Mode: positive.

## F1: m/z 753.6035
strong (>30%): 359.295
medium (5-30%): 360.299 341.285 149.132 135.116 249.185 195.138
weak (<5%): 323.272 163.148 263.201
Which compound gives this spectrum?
The ion is C48H81O6+. Likely class: Steroids and steroid derivatives. Estimated probability 1.00. RT = 5.3 min.
Fragment ions: m/z 135.116 C10H15+ | m/z 149.132 C11H17+ | m/z 163.148 C12H19+ | m/z 195.138 C12H19O2+ | m/z 249.185 C16H25O2+ | m/z 263.201 C17H27O2+ | m/z 323.272 C24H35+ | m/z 341.285 C24H37O+ | m/z 359.295 C24H39O2+

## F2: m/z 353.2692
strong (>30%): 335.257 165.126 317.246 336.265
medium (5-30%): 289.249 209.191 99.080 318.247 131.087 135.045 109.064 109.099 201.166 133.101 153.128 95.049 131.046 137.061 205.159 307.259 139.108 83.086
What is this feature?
Best ion formula, uncertain: C21H37O4+. Estimated probability 0.89. RT = 5.3 min.
Fragment ions: m/z 83.086 C6H11+ | m/z 95.049 C6H7O+ | m/z 99.080 C6H11O+ | m/z 109.064 C7H9O+ | m/z 133.101 C10H13+ | m/z 153.128 C10H17O+ | m/z 165.126 C11H17O+ loss of C10H20O3 | m/z 205.159 C14H21O+ loss of C7H16O3 | m/z 209.191 C14H25O+ loss of C7H12O3 | m/z 317.246 C21H33O2+ loss of 2 H2O | m/z 335.257 C21H35O3+ loss of H2O | m/z 336.265 C21H36O3+•

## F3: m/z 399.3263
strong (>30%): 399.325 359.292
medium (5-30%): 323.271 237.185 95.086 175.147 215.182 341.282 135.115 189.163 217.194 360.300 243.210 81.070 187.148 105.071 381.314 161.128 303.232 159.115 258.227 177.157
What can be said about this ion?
Best ion formula, uncertain: C27H43O2+. Likely class: Steroids and steroid derivatives. Estimated probability 0.77. RT = 5.3 min.
Fragment ions: m/z 81.070 C6H9+ | m/z 95.086 C7H11+ | m/z 159.115 C12H15+ | m/z 175.147 C13H19+ | m/z 187.148 C14H19+ | m/z 189.163 C14H21+ | m/z 217.194 C16H25+ loss of C11H18O2 | m/z 237.185 C15H25O2+ loss of C12H18 | m/z 243.210 C18H27+ loss of C9H16O2 | m/z 303.232 C20H31O2+ loss of C7H12 | m/z 323.271 C24H35+ loss of C3H8O2 | m/z 341.282 C24H37O+ loss of C3H6O | m/z 359.292 C24H39O2+ loss of C3H4 | m/z 360.300 C24H40O2+• | m/z 381.314 C27H41O+ loss of H2O | m/z 399.325 precursor

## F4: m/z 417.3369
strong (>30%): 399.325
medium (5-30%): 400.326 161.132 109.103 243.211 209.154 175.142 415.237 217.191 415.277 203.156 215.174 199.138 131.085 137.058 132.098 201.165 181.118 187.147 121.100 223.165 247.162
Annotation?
The ion is C27H45O3+. Estimated probability 0.98. RT = 5.3 min.
Fragment ions: m/z 121.100 C9H13+ | m/z 131.085 C10H11+ | m/z 137.058 C8H9O2+ | m/z 161.132 C12H17+ | m/z 187.147 C14H19+ | m/z 209.154 C13H21O2+ | m/z 243.211 C18H27+ loss of C9H18O3 | m/z 399.325 C27H43O2+ loss of H2O

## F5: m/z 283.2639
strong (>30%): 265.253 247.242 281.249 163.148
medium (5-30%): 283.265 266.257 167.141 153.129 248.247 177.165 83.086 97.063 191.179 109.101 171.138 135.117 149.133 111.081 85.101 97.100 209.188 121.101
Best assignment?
The ion is C18H35O2+. Estimated probability 1.00. RT = 5.4 min.
Fragment ions: m/z 83.086 C6H11+ | m/z 85.101 C6H13+ loss of C12H22O2 | m/z 97.100 C7H13+ loss of C11H22O2 | m/z 109.101 C8H13+ loss of C10H22O2 | m/z 111.081 C7H11O+ loss of C11H24O | m/z 121.101 C9H13+ loss of C9H22O2 | m/z 135.117 C10H15+ loss of C8H20O2 | m/z 149.133 C11H17+ loss of C7H18O2 | m/z 171.138 C10H19O2+ loss of C8H16 | m/z 209.188 C14H25O+ loss of C4H10O | m/z 247.242 C18H31+ loss of 2 H2O | m/z 265.253 C18H33O+ loss of H2O | m/z 283.265 precursor

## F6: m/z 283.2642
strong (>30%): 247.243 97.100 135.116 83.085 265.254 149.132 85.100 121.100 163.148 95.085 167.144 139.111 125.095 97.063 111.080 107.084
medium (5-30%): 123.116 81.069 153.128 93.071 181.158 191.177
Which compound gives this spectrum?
The ion is C18H35O2+. Estimated probability 1.00. RT = 5.4 min.
Fragment ions: m/z 81.069 C6H9+ | m/z 83.085 C6H11+ | m/z 85.100 C6H13+ loss of C12H22O2 | m/z 95.085 C7H11+ loss of C11H24O2 | m/z 97.100 C7H13+ loss of C11H22O2 | m/z 111.080 C7H11O+ loss of C11H24O | m/z 121.100 C9H13+ loss of C9H22O2 | m/z 123.116 C9H15+ loss of C9H20O2 | m/z 125.095 C8H13O+ loss of C10H22O | m/z 135.116 C10H15+ loss of C8H20O2 | m/z 139.111 C9H15O+ loss of C9H20O | m/z 149.132 C11H17+ loss of C7H18O2 | m/z 181.158 C12H21O+ loss of C6H14O | m/z 247.243 C18H31+ loss of 2 H2O

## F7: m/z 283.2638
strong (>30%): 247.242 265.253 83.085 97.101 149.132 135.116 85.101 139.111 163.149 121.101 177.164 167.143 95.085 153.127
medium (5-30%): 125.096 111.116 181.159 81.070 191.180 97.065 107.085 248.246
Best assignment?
The ion is C18H35O2+. Estimated probability 1.00. RT = 5.5 min.
Fragment ions: m/z 81.070 C6H9+ | m/z 83.085 C6H11+ | m/z 85.101 C6H13+ loss of C12H22O2 | m/z 95.085 C7H11+ loss of C11H24O2 | m/z 97.065 C6H9O+ loss of C12H26O | m/z 97.101 C7H13+ loss of C11H22O2 | m/z 107.085 C8H11+ loss of C10H24O2 | m/z 111.116 C8H15+ loss of C10H20O2 | m/z 121.101 C9H13+ loss of C9H22O2 | m/z 125.096 C8H13O+ loss of C10H22O | m/z 135.116 C10H15+ loss of C8H20O2 | m/z 139.111 C9H15O+ loss of C9H20O | m/z 149.132 C11H17+ loss of C7H18O2 | m/z 153.127 C10H17O+ loss of C8H18O | m/z 167.143 C11H19O+ loss of C7H16O | m/z 181.159 C12H21O+ loss of C6H14O | m/z 247.242 C18H31+ loss of 2 H2O | m/z 265.253 C18H33O+ loss of H2O

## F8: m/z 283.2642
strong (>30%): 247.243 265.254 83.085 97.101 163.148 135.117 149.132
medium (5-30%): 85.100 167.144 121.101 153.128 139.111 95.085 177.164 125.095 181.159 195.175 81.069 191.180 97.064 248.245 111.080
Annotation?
The ion is C18H35O2+. Estimated probability 1.00. RT = 5.5 min.
Fragment ions: m/z 81.069 C6H9+ | m/z 83.085 C6H11+ | m/z 85.100 C6H13+ loss of C12H22O2 | m/z 95.085 C7H11+ loss of C11H24O2 | m/z 97.064 C6H9O+ loss of C12H26O | m/z 97.101 C7H13+ loss of C11H22O2 | m/z 111.080 C7H11O+ loss of C11H24O | m/z 121.101 C9H13+ loss of C9H22O2 | m/z 125.095 C8H13O+ loss of C10H22O | m/z 135.117 C10H15+ loss of C8H20O2 | m/z 139.111 C9H15O+ loss of C9H20O | m/z 149.132 C11H17+ loss of C7H18O2 | m/z 153.128 C10H17O+ loss of C8H18O | m/z 181.159 C12H21O+ loss of C6H14O | m/z 195.175 C13H23O+ loss of C5H12O | m/z 247.243 C18H31+ loss of 2 H2O | m/z 265.254 C18H33O+ loss of H2O

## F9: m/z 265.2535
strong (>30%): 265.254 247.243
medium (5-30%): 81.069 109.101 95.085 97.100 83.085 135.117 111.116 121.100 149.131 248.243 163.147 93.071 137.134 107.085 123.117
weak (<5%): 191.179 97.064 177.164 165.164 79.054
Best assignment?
The ion is C18H33O+. Likely class: Fatty Acyls. Estimated probability 1.00. RT = 5.5 min.
Fragment ions: m/z 79.054 C6H7+ loss of C12H26O | m/z 81.069 C6H9+ loss of C12H24O | m/z 83.085 C6H11+ loss of C12H22O | m/z 93.071 C7H9+ loss of C11H24O | m/z 95.085 C7H11+ loss of C11H22O | m/z 97.064 C6H9O+ loss of C12H24 | m/z 97.100 C7H13+ loss of C11H20O | m/z 107.085 C8H11+ loss of C10H22O | m/z 109.101 C8H13+ loss of C10H20O | m/z 111.116 C8H15+ loss of C10H18O | m/z 121.100 C9H13+ loss of C9H20O | m/z 123.117 C9H15+ loss of C9H18O | m/z 135.117 C10H15+ loss of C8H18O | m/z 163.147 C12H19+ loss of C6H14O | m/z 165.164 C12H21+ loss of C6H12O | m/z 177.164 C13H21+ loss of C5H12O | m/z 191.179 C14H23+ loss of C4H10O | m/z 247.243 C18H31+ loss of H2O | m/z 265.254 precursor

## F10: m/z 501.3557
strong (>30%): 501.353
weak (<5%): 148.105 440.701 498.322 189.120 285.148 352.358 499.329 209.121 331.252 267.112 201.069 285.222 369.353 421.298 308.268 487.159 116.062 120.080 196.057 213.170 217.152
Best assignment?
Not annotated. RT = 5.7 min

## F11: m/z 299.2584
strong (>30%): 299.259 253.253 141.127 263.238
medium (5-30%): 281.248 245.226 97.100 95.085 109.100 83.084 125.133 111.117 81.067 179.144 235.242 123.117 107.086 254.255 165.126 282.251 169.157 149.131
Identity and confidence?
The ion is C18H35O3+. Likely class: Fatty Acyls. Estimated probability 1.00. RT = 5.7 min.
Fragment ions: m/z 95.085 C7H11+ | m/z 97.100 C7H13+ | m/z 107.086 C8H11+ loss of C10H24O3 | m/z 111.117 C8H15+ loss of C10H20O3 | m/z 123.117 C9H15+ loss of C9H20O3 | m/z 125.133 C9H17+ loss of C9H18O3 | m/z 141.127 C9H17O+ loss of C9H18O2 | m/z 149.131 C11H17+ loss of C7H18O3 | m/z 235.242 C17H31+ loss of CH2O2 + H2O | m/z 245.226 C18H29+ loss of 3 H2O | m/z 253.253 C17H33O+ loss of CH2O2 | m/z 263.238 C18H31O+ loss of 2 H2O | m/z 281.248 C18H33O2+ loss of H2O | m/z 299.259 precursor

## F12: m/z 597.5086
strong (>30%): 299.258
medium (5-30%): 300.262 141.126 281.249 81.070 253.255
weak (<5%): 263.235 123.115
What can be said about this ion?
The ion is C36H69O6+. Likely class: Fatty Acyls. Estimated probability 1.00. RT = 5.7 min.
Fragment ions: m/z 81.070 C6H9+ | m/z 141.126 C9H17O+ | m/z 263.235 C18H31O+ | m/z 299.258 C18H35O3+

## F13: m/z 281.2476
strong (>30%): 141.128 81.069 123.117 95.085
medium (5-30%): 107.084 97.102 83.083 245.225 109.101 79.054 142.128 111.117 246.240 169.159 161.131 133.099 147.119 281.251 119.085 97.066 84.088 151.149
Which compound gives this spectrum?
The ion is C18H33O2+. Estimated probability 1.00. RT = 5.7 min.
Fragment ions: m/z 79.054 C6H7+ | m/z 81.069 C6H9+ | m/z 95.085 C7H11+ loss of C11H22O2 | m/z 97.102 C7H13+ loss of C11H20O2 | m/z 109.101 C8H13+ loss of C10H20O2 | m/z 111.117 C8H15+ loss of C10H18O2 | m/z 119.085 C9H11+ loss of C9H22O2 | m/z 123.117 C9H15+ loss of C9H18O2 | m/z 141.128 C9H17O+ loss of C9H16O | m/z 169.159 C11H21O+ loss of C7H12O | m/z 245.225 C18H29+ loss of 2 H2O

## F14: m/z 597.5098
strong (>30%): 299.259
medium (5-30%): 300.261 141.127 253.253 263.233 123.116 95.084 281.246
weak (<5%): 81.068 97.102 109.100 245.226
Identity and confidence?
The ion is C36H69O6+. Likely class: Fatty Acyls. Estimated probability 1.00. RT = 5.7 min.
Fragment ions: m/z 97.102 C7H13+ | m/z 109.100 C8H13+ | m/z 123.116 C9H15+ | m/z 141.127 C9H17O+ | m/z 245.226 C18H29+ | m/z 253.253 C17H33O+ | m/z 281.246 C18H33O2+ | m/z 299.259 C18H35O3+

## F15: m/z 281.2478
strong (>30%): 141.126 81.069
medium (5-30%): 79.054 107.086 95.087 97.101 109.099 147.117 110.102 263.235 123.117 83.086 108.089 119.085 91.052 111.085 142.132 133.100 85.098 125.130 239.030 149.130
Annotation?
The ion is C18H33O2+. Estimated probability 0.99. RT = 5.7 min.
Fragment ions: m/z 79.054 C6H7+ | m/z 83.086 C6H11+ loss of C12H22O2 | m/z 97.101 C7H13+ loss of C11H20O2 | m/z 107.086 C8H11+ loss of C10H22O2 | m/z 119.085 C9H11+ loss of C9H22O2 | m/z 123.117 C9H15+ loss of C9H18O2 | m/z 133.100 C10H13+ loss of C8H20O2 | m/z 141.126 C9H17O+ loss of C9H16O | m/z 147.117 C11H15+ loss of C7H18O2 | m/z 263.235 C18H31O+ loss of H2O

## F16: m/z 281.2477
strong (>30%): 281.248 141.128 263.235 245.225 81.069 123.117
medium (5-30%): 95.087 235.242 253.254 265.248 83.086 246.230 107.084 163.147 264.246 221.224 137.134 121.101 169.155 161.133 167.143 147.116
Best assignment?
The ion is C18H33O2+. Estimated probability 1.00. RT = 5.7 min.
Fragment ions: m/z 81.069 C6H9+ | m/z 83.086 C6H11+ loss of C12H22O2 | m/z 107.084 C8H11+ loss of C10H22O2 | m/z 121.101 C9H13+ loss of C9H20O2 | m/z 123.117 C9H15+ loss of C9H18O2 | m/z 141.128 C9H17O+ loss of C9H16O | m/z 147.116 C11H15+ loss of C7H18O2 | m/z 163.147 C12H19+ loss of C6H14O2 | m/z 167.143 C11H19O+ loss of C7H14O | m/z 221.224 C16H29+ loss of C2H4O2 | m/z 235.242 C17H31+ loss of CH2O2 | m/z 245.225 C18H29+ loss of 2 H2O | m/z 263.235 C18H31O+ loss of H2O | m/z 281.248 precursor

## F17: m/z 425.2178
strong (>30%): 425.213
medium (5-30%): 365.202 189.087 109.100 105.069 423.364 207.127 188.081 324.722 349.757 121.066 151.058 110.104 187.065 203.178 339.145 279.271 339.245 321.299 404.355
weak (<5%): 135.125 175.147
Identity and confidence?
Not annotated. RT = 5.8 min

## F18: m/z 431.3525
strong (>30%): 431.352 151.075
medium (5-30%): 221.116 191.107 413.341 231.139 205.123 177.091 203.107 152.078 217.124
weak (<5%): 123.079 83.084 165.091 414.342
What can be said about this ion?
The ion is C28H47O3+. Likely class: Prenol lipids. Estimated probability 1.00. RT = 5.9 min.
Fragment ions: m/z 151.075 C9H11O2+ | m/z 165.091 C10H13O2+ | m/z 177.091 C11H13O2+ | m/z 191.107 C12H15O2+ | m/z 203.107 C13H15O2+ | m/z 205.123 C13H17O2+ | m/z 221.116 C13H17O3+ | m/z 231.139 C15H19O2+ | m/z 413.341 C28H45O2+ loss of H2O | m/z 431.352 precursor

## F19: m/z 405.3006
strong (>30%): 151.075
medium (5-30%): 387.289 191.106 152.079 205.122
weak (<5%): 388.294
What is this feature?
The ion is C25H41O4+. Likely class: Prenol lipids. Estimated probability 1.00. RT = 6.0 min.
Fragment ions: m/z 151.075 C9H11O2+ | m/z 191.106 C12H15O2+ | m/z 205.122 C13H17O2+ | m/z 387.289 C25H39O3+ loss of H2O

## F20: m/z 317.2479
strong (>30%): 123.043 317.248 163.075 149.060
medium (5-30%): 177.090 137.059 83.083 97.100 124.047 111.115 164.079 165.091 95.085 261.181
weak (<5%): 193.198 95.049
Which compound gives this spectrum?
The ion is C21H33O2+. Estimated probability 1.00. RT = 6.1 min.
Fragment ions: m/z 95.049 C6H7O+ | m/z 95.085 C7H11+ | m/z 97.100 C7H13+ | m/z 123.043 C7H7O2+ loss of C14H26 | m/z 137.059 C8H9O2+ loss of C13H24 | m/z 149.060 C9H9O2+ loss of C12H24 | m/z 163.075 C10H11O2+ loss of C11H22 | m/z 165.091 C10H13O2+ loss of C11H20 | m/z 177.090 C11H13O2+ loss of C10H20 | m/z 317.248 precursor

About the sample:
Sample origin: Homo sapiens
Mass spectrometer: maXis
Study design: Fecal samples from a twin cohort were analysed by untargeted LC-MS to find non-invasive biomarkers of disease severity in non-alcoholic fatty liver disease. Healthy participants are compared with people with liver cirrhosis.
Method: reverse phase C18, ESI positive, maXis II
Clinical group: liver cirrhosis
Material: feces
Extract: methanol-water (1:1)
Data set: twin study
Repository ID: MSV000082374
